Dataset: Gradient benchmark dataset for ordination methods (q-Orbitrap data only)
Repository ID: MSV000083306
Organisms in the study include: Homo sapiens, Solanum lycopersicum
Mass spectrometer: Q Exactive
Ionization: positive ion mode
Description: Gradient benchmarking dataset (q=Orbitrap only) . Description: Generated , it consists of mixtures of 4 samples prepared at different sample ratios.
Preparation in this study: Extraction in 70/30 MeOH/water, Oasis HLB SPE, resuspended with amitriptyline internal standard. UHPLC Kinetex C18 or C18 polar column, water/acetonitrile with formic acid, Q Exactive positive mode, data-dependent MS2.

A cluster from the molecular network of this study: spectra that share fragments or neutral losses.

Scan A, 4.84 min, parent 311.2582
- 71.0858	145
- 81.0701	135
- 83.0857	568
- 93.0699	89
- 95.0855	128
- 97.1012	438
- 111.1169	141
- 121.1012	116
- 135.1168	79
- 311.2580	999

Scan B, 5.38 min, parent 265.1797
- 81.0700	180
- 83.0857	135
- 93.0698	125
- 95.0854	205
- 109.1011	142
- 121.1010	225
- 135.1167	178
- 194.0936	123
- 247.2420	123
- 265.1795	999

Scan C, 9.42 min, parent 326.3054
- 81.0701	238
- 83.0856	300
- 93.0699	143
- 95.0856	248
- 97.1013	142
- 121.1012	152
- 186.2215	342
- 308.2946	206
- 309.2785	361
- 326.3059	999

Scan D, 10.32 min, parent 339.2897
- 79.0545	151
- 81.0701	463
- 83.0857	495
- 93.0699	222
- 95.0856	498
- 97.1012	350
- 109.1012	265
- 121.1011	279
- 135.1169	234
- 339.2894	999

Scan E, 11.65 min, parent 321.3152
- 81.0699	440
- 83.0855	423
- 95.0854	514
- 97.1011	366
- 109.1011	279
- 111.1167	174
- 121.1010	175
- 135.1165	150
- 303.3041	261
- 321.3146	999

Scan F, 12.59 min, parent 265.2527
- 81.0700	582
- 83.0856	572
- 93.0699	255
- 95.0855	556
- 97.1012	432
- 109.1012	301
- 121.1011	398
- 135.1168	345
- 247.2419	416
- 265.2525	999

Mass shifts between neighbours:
F to D: +74.0370, +C3H6O2
F to E: +56.0625, +C4H8
F to C: +61.0527, +C2H7NO
A to D: +28.0315, +C2H4
B to D: +74.1100, +C5H14

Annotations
F: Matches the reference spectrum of FA 18:1: C18H34O2, ion [M+H-H2O]+.
D: Composition C21H39O3+; not identified further.
E: Composition C22H41O+; not identified further. Class: Fatty Acyls.
C: Lipid NAE 18:1 (C20H39NO2, [M+H]+); chains and positions are not fixed.
A: Composition C19H35O3+; not identified further. Estimated probability 1.00.
B: C16H25O3+; most likely C16H24O3 as [M+H]+. No structure assigned.
